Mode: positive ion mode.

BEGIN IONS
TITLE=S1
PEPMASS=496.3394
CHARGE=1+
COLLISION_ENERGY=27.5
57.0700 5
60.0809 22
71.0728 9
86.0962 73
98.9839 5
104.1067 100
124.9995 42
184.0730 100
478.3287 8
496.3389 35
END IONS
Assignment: Level 3: LPC 16:0 | C24H50NO7P | [M+H]+.
Annotated peaks: 57.0700 = C4H9+; 60.0809 = C3H10N+; 86.0962 = C5H12N+; 98.9839 = H4O4P+; 104.1067 = C5H14NO+; 124.9995 = C2H6O4P+; 184.0730 = C5H15NO4P+; 478.3287 = C24H49NO6P+; 496.3389 = precursor

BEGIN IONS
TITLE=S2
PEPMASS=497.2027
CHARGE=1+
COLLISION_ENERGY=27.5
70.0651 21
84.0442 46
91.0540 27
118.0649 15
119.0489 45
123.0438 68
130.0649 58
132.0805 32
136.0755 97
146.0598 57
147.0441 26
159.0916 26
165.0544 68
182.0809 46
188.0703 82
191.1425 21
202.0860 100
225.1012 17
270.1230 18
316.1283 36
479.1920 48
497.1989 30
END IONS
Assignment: C25H29N4O7+; most likely C25H28N4O7 as [M+H]+. No structure assigned. Likely class: Carboxylic acids and derivatives.
Annotated peaks: 70.0651 = C4H8N+; 84.0442 = C4H6NO+; 91.0540 = C7H7+; 118.0649 = C8H8N+; 119.0489 = C8H7O+; 123.0438 = C7H7O2+; 130.0649 = C9H8N+; 132.0805 = C9H10N+; 136.0755 = C8H10NO+; 146.0598 = C9H8NO+; 147.0441 = C9H7O2+; 159.0916 = C10H11N2+; 165.0544 = C9H9O3+; 182.0809 = C9H12NO3+; 188.0703 = C11H10NO2+; 191.1425 = C13H19O+; 202.0860 = C12H12NO2+; 225.1012 = C14H13N2O+; 270.1230 = C15H16N3O2+; 316.1283 = C16H18N3O4+; 479.1920 = C25H27N4O6+; 497.1989 = precursor
Ranked candidates for C25H28N4O7 [M+H]+: NC(CCC(=O)NC(Cc1ccc(O)cc1)C(=O)O)C(=O)NC(Cc1c[nH]c2ccccc12)C(=O)O (in silico) 21%; none of these 79%

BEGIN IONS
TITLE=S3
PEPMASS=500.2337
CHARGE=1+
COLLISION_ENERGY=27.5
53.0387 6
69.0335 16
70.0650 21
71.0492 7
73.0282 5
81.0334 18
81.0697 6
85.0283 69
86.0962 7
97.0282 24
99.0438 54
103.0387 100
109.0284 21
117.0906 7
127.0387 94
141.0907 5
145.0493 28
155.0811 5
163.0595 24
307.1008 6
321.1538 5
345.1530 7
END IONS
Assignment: Composition C20H38NO13+; not identified further.
Annotated peaks: 53.0387 = C4H5+; 69.0335 = C4H5O+; 71.0492 = C4H7O+; 73.0282 = C3H5O2+; 81.0334 = C5H5O+; 81.0697 = C6H9+; 85.0283 = C4H5O2+; 97.0282 = C5H5O2+; 99.0438 = C5H7O2+; 103.0387 = C4H7O3+; 109.0284 = C6H5O2+; 117.0906 = C6H13O2+; 127.0387 = C6H7O3+; 141.0907 = C8H13O2+; 145.0493 = C6H9O4+; 163.0595 = C6H11O5+; 307.1008 = C12H19O9+; 321.1538 = C14H25O8+

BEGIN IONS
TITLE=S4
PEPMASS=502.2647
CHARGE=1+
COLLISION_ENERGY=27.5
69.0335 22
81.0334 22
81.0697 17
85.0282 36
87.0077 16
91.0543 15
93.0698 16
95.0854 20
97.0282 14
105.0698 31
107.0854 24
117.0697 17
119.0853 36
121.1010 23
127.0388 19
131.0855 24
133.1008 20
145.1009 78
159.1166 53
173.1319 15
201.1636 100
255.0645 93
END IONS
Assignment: C24H40NO10+; most likely C24H36O10 as [M+NH4]+. No structure assigned. Likely class: Prenol lipids.
Annotated peaks: 69.0335 = C4H5O+; 81.0334 = C5H5O+; 81.0697 = C6H9+; 85.0282 = C4H5O2+; 87.0077 = C3H3O3+; 91.0543 = C7H7+; 93.0698 = C7H9+; 95.0854 = C7H11+; 97.0282 = C5H5O2+; 105.0698 = C8H9+; 107.0854 = C8H11+; 117.0697 = C9H9+; 119.0853 = C9H11+; 121.1010 = C9H13+; 127.0388 = C6H7O3+; 131.0855 = C10H11+; 133.1008 = C10H13+; 145.1009 = C11H13+; 159.1166 = C12H15+; 173.1319 = C13H17+; 201.1636 = C15H21+; 255.0645 = C15H11O4+

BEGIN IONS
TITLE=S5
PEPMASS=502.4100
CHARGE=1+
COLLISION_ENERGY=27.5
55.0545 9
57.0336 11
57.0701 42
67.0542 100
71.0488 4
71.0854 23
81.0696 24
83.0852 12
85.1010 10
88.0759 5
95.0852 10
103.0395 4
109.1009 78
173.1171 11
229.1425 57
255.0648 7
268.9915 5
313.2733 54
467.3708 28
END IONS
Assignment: Best ion formula, uncertain: C28H56NO6+.
Annotated peaks: 55.0545 = C4H7+; 57.0336 = C3H5O+; 57.0701 = C4H9+; 67.0542 = C5H7+; 71.0488 = C4H7O+; 71.0854 = C5H11+; 81.0696 = C6H9+; 83.0852 = C6H11+; 85.1010 = C6H13+; 95.0852 = C7H11+; 103.0395 = C4H7O3+; 109.1009 = C8H13+; 173.1171 = C9H17O3+; 229.1425 = C12H21O4+; 313.2733 = C19H37O3+; 467.3708 = C28H51O5+

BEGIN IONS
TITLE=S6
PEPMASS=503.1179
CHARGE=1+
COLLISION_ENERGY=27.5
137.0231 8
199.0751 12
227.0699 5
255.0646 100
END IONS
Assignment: [M+H]+, C24H22O12, c1(OC2OC(COC(=O)CC(=O)O)C(O)C(O)C2O)ccc2c(=O)c(-c3ccc(O)cc3)coc2c1, Malonyldaidzin [level 2] Stereochemistry is not determined. Belongs to Phenylpropanoids and polyketides / Isoflavonoids.
Annotated peaks: 137.0231 = C7H5O3+; 199.0751 = C13H11O2+; 227.0699 = C14H11O3+; 255.0646 = C15H11O4+

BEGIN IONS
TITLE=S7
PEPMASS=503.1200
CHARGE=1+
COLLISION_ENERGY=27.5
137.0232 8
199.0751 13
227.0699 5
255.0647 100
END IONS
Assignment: Neutral formula C24H22O12 ([M+H]+); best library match Malonyldaidzin, SMILES O=C(O)CC(=O)OCC1OC(Oc2ccc3c(=O)c(-c4ccc(O)cc4)coc3c2)C(O)C(O)C1O. Isomers are not excluded. Class: Isoflavonoids.
Annotated peaks: 137.0232 = C7H5O3+; 199.0751 = C13H11O2+; 227.0699 = C14H11O3+; 255.0647 = C15H11O4+

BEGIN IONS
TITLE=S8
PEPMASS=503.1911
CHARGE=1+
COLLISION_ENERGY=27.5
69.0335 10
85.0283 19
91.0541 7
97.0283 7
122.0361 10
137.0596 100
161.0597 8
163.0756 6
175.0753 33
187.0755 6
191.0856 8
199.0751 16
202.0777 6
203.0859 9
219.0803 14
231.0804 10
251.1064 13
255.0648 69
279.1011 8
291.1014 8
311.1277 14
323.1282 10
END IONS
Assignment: Composition C26H31O10+; not identified further.
Annotated peaks: 69.0335 = C4H5O+; 85.0283 = C4H5O2+; 91.0541 = C7H7+; 97.0283 = C5H5O2+; 122.0361 = C7H6O2+•; 137.0596 = C8H9O2+; 161.0597 = C10H9O2+; 163.0756 = C10H11O2+; 175.0753 = C11H11O2+; 187.0755 = C12H11O2+; 191.0856 = C15H11+; 199.0751 = C13H11O2+; 203.0859 = C16H11+; 219.0803 = C16H11O+; 231.0804 = C17H11O+; 251.1064 = C17H15O2+; 255.0648 = C15H11O4+; 279.1011 = C18H15O3+; 291.1014 = C19H15O3+; 311.1277 = C19H19O4+; 323.1282 = C20H19O4+

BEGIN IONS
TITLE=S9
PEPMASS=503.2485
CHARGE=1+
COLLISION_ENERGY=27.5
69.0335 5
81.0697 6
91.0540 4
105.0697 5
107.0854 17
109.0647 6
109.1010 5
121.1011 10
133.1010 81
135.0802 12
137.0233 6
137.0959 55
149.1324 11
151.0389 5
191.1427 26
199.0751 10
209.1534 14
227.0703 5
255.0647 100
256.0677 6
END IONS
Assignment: Composition C24H39O11+; not identified further.
Annotated peaks: 69.0335 = C4H5O+; 81.0697 = C6H9+; 91.0540 = C7H7+; 105.0697 = C8H9+; 107.0854 = C8H11+; 109.0647 = C7H9O+; 109.1010 = C8H13+; 121.1011 = C9H13+; 133.1010 = C10H13+; 135.0802 = C9H11O+; 137.0233 = C7H5O3+; 137.0959 = C9H13O+; 149.1324 = C11H17+; 151.0389 = C8H7O3+; 191.1427 = C13H19O+; 199.0751 = C13H11O2+; 209.1534 = C13H21O2+; 227.0703 = C14H11O3+; 255.0647 = C15H11O4+

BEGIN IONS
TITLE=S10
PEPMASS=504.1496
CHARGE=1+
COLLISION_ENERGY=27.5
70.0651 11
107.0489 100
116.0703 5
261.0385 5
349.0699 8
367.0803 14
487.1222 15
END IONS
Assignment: The ion is best explained as C24H26NO11+.
Annotated peaks: 107.0489 = C7H7O+; 261.0385 = C13H9O6+; 367.0803 = C20H15O7+; 487.1222 = C24H23O11+

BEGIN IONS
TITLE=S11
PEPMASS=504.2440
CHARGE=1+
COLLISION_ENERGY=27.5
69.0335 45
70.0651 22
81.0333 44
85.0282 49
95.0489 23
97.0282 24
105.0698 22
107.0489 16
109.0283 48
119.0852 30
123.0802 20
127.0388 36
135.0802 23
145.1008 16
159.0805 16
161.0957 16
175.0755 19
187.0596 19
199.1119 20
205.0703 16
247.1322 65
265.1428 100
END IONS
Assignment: Composition C23H38NO11+; not identified further.
Annotated peaks: 69.0335 = C4H5O+; 81.0333 = C5H5O+; 85.0282 = C4H5O2+; 95.0489 = C6H7O+; 97.0282 = C5H5O2+; 105.0698 = C8H9+; 107.0489 = C7H7O+; 109.0283 = C6H5O2+; 119.0852 = C9H11+; 123.0802 = C8H11O+; 127.0388 = C6H7O3+; 135.0802 = C9H11O+; 145.1008 = C11H13+; 159.0805 = C11H11O+; 161.0957 = C11H13O+; 175.0755 = C11H11O2+; 187.0596 = C8H11O5+; 199.1119 = C14H15O+; 205.0703 = C8H13O6+; 247.1322 = C15H19O3+; 265.1428 = C15H21O4+

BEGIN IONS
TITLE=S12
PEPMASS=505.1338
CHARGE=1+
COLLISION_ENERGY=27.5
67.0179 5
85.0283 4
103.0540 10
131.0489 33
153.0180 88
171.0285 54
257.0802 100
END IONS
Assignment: Composition C24H25O12+; not identified further.
Annotated peaks: 67.0179 = C4H3O+; 85.0283 = C4H5O2+; 103.0540 = C8H7+; 131.0489 = C9H7O+; 153.0180 = C7H5O4+; 171.0285 = C7H7O5+; 257.0802 = C15H13O4+

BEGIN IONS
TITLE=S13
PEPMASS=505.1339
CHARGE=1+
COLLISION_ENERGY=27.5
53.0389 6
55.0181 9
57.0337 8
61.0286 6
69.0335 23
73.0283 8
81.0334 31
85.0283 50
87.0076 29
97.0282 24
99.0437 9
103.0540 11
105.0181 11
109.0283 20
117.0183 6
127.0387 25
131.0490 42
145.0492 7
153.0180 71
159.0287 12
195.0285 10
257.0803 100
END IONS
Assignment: Ion C24H25O12+; neutral C24H24O12, RDBE 13; structure open.
Annotated peaks: 53.0389 = C4H5+; 55.0181 = C3H3O+; 57.0337 = C3H5O+; 61.0286 = C2H5O2+; 69.0335 = C4H5O+; 73.0283 = C3H5O2+; 81.0334 = C5H5O+; 85.0283 = C4H5O2+; 87.0076 = C3H3O3+; 97.0282 = C5H5O2+; 99.0437 = C5H7O2+; 103.0540 = C8H7+; 105.0181 = C3H5O4+; 109.0283 = C6H5O2+; 117.0183 = C4H5O4+; 127.0387 = C6H7O3+; 131.0490 = C9H7O+; 145.0492 = C6H9O4+; 153.0180 = C7H5O4+; 159.0287 = C6H7O5+; 195.0285 = C9H7O5+; 257.0803 = C15H13O4+

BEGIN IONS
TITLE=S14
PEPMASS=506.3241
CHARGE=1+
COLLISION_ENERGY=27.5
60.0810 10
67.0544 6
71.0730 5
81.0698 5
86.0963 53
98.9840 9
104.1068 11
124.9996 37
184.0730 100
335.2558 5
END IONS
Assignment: LPC 17:2, C25H48NO7P, [M+H]+; lysophosphatidylcholine by its class-specific fragments.
Annotated peaks: 60.0810 = C3H10N+; 67.0544 = C5H7+; 81.0698 = C6H9+; 86.0963 = C5H12N+; 98.9840 = H4O4P+; 104.1068 = C5H14NO+; 124.9996 = C2H6O4P+; 184.0730 = C5H15NO4P+

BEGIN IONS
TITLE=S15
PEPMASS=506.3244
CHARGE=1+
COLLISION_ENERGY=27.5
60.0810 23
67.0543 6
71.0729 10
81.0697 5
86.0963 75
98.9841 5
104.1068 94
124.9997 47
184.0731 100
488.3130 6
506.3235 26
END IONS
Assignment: lysophosphatidylcholine; LPC 17:2; C25H48NO7P; [M+H]+. Double-bond position and branching are not determined.
Annotated peaks: 60.0810 = C3H10N+; 67.0543 = C5H7+; 81.0697 = C6H9+; 86.0963 = C5H12N+; 98.9841 = H4O4P+; 104.1068 = C5H14NO+; 124.9997 = C2H6O4P+; 184.0731 = C5H15NO4P+; 488.3130 = C25H47NO6P+; 506.3235 = precursor

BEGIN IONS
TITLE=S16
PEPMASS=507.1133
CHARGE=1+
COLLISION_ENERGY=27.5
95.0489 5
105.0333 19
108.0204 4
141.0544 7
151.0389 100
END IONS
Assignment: Best ion formula, uncertain: C23H23O13+.
Annotated peaks: 95.0489 = C6H7O+; 105.0333 = C7H5O+; 141.0544 = C7H9O3+; 151.0389 = C8H7O3+

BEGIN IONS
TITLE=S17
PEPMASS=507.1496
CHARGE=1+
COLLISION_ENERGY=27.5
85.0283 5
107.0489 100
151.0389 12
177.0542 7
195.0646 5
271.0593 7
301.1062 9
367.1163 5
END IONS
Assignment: Composition C24H27O12+; not identified further.
Annotated peaks: 85.0283 = C4H5O2+; 107.0489 = C7H7O+; 151.0389 = C8H7O3+; 177.0542 = C10H9O3+; 195.0646 = C10H11O4+; 271.0593 = C15H11O5+; 301.1062 = C17H17O5+; 367.1163 = C21H19O6+

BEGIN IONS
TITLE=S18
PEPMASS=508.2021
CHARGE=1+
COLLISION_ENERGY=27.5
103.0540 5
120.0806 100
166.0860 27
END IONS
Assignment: Level 4: C21H34NO13+.
Annotated peaks: 103.0540 = C8H7+; 166.0860 = C9H12NO2+

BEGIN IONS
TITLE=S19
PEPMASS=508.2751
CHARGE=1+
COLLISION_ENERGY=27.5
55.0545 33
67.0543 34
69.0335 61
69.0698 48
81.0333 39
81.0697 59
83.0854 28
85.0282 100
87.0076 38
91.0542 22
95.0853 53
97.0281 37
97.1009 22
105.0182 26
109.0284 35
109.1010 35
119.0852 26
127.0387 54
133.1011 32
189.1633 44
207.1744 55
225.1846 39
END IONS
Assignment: C23H42NO11+; most likely C23H38O11 as [M+NH4]+. No structure assigned.
Annotated peaks: 55.0545 = C4H7+; 67.0543 = C5H7+; 69.0335 = C4H5O+; 69.0698 = C5H9+; 81.0333 = C5H5O+; 81.0697 = C6H9+; 83.0854 = C6H11+; 85.0282 = C4H5O2+; 87.0076 = C3H3O3+; 91.0542 = C7H7+; 95.0853 = C7H11+; 97.0281 = C5H5O2+; 97.1009 = C7H13+; 105.0182 = C3H5O4+; 109.0284 = C6H5O2+; 109.1010 = C8H13+; 119.0852 = C9H11+; 127.0387 = C6H7O3+; 133.1011 = C10H13+; 189.1633 = C14H21+; 207.1744 = C14H23O+; 225.1846 = C14H25O2+

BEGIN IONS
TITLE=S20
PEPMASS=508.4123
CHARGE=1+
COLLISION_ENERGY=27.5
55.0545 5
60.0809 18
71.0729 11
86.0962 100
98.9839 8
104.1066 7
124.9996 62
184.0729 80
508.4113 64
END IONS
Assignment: Composition C27H59NO5P+; not identified further.
Annotated peaks: 55.0545 = C4H7+; 60.0809 = C3H10N+; 86.0962 = C5H12N+; 98.9839 = H4O4P+; 104.1066 = C5H14NO+; 124.9996 = C2H6O4P+; 184.0729 = C5H15NO4P+; 508.4113 = precursor
Ranked candidates: CCCCCCCCCCCCCCCCCCCC(CO[P+]([O-])(O)OCC[N+](C)(C)C)OC as [M+H]+ 24%; CCCCCCCCCCCCCCCCCCCCC(O)COP(=O)(O)OCC[N+](C)(C)C as [M+H]+ 10%; CCCCCCCCCCCCCCCCOCC(COP(=O)([O-])OCC[N+](C)(C)C)C(C)C as [M+H]+ 5%; none of these 61%

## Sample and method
Species named by the depositors: Glycine max
Instrument: Q Exactive
Dataset: Reference metabolome of Glycine max, several tissues, redundant spectra removed
